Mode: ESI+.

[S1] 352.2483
81.070 15 C6H9+
95.086 66 C7H11+
107.086 34 C8H11+
109.101 20 C8H13+
121.101 31 C9H13+
131.085 14 C10H11+
145.101 15 C11H13+
157.101 42 C12H13+ (loss of C8H21NO4)
159.117 21 C12H15+ (loss of C8H19NO4)
171.117 14 C13H15+ (loss of C7H19NO4)
197.133 17
209.132 15
229.195 31 C17H25+ (loss of C3H9NO4)
275.200 100 C18H27O2+ (loss of C2H7NO2)
Annotation: Likely formula C20H30O4 ([M+NH4]+, ion C20H34NO4+). tR 267 s.

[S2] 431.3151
81.070 33 C6H9+
93.070 21 C7H9+
95.085 32 C7H11+
107.085 33 C8H11+
109.101 31 C8H13+
121.101 33 C9H13+
133.101 27 C10H13+
145.101 27 C11H13+
147.117 30 C11H15+
159.117 28 C12H15+
161.133 30 C12H17+
173.132 21 C13H17+
395.300 20
413.307 100 C27H41O3+ (loss of H2O)
Annotation: The ion is C27H43O4+. May be an in-source fragment. tR 267 s.

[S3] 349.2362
95.086 20 C7H11+
107.085 19 C8H11+
109.101 17 C8H13+
121.101 23 C9H13+
135.117 23 C10H15+
147.117 19 C11H15+
159.117 18 C12H15+ (loss of C9H18O4)
173.132 18 C13H17+ (loss of C8H16O4)
251.179 20 C19H23+ (loss of C2H10O4)
255.210 22 C19H27+ (loss of C2H6O4)
271.205 22 C19H27O+ (loss of C2H6O3)
285.184 23 C19H25O2+ (loss of C2H8O2)
331.226 84 C21H31O3+ (loss of H2O)
349.239 100 C21H33O4+ precursor
Annotation: The ion is C21H33O4+. tR 268 s.

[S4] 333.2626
67.055 62 C5H7+
81.070 100 C6H9+
93.070 25 C7H9+
95.085 78 C7H11+
107.086 21 C8H11+
109.101 47 C8H13+
121.101 34 C9H13+
123.117 52 C9H15+
135.117 23 C10H15+ (loss of C8H22O5)
147.117 25 C11H15+ (loss of C7H22O5)
269.190 32
279.232 84 C18H31O2+ (loss of 3 H2O)
287.201 22
315.195 40
Annotation: Likely formula C18H36O5 ([M+H]+, ion C18H37O5+). tR 269 s.

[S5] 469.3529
81.070 10
95.085 10 C7H11+
109.101 21 C8H13+
121.101 8 C9H13+
145.101 14 C11H13+
157.102 8 C12H13+
159.117 12 C12H15+
225.163 8 C17H21+
253.195 19 C19H25+
379.300 37 C27H39O+ (loss of H10O5)
397.310 81 C27H41O2+ (loss of H8O4)
398.313 10
415.321 100 C27H43O3+ (loss of 3 H2O)
416.325 14
Annotation: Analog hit: 5beta-Bufol | CC(CCCC(C)(O)CO)C1CCC2C3C(O)CC4CC(O)CCC4(C)C3CC(O)C12C | [M+H]+ | delta +15.9949 | +O. Likely C27H48O6, observed as [M+H]+. The scaffold is a hypothesis. tR 269 s.

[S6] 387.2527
93.070 13 C7H9+
101.060 16 C5H9O2+
119.085 12 C9H11+
133.101 10 C10H13+
157.101 17 C12H13+
159.117 11 C12H15+
175.112 13 C12H15O+
243.138 11 C16H19O2+ (loss of C8H16O2)
287.200 62 C19H27O2+ (loss of C5H8O2)
333.221 15 C24H29O+ (loss of 3 H2O)
351.232 58 C24H31O2+ (loss of 2 H2O)
369.242 100 C24H33O3+ (loss of H2O)
370.245 12
387.252 76 C24H35O4+ precursor
Annotation: The ion is C24H35O4+. tR 270 s.

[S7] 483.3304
81.070 10 C6H9+
95.086 19 C7H11+
107.085 11 C8H11+
109.101 11 C8H13+
119.085 10 C9H11+
145.101 12 C11H13+
159.117 13 C12H15+
253.194 12 C19H25+
393.279 17 C27H37O2+ (loss of H10O5)
411.289 98 C27H39O3+ (loss of H8O4)
412.292 16
413.303 10
429.300 100 C27H41O4+ (loss of 3 H2O)
430.304 19
Annotation: Likely formula C27H46O7 ([M+H]+, ion C27H47O7+). Likely class: Steroids and steroid derivatives. tR 270 s.

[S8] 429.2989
81.070 35 C6H9+
95.085 30 C7H11+
107.085 21 C8H11+
109.101 33 C8H13+
121.101 25 C9H13+
133.101 25 C10H13+
145.100 22 C11H13+
147.116 20 C11H15+
157.101 27 C12H13+
159.117 38 C12H15+
393.278 26 C27H37O2+ (loss of 2 H2O)
411.246 51
411.290 100 C27H39O3+ (loss of H2O)
429.299 39 C27H41O4+ precursor
Annotation: The ion is C27H41O4+. tR 270 s.

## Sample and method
Source: Rattus norvegicus
Acquired on: maXis
Preparation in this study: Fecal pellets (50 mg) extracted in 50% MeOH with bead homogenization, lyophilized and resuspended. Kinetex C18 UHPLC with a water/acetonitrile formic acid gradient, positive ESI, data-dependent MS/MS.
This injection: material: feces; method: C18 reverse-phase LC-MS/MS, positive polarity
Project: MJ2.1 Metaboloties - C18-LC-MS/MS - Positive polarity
Tags: MJ2.1 metabolites
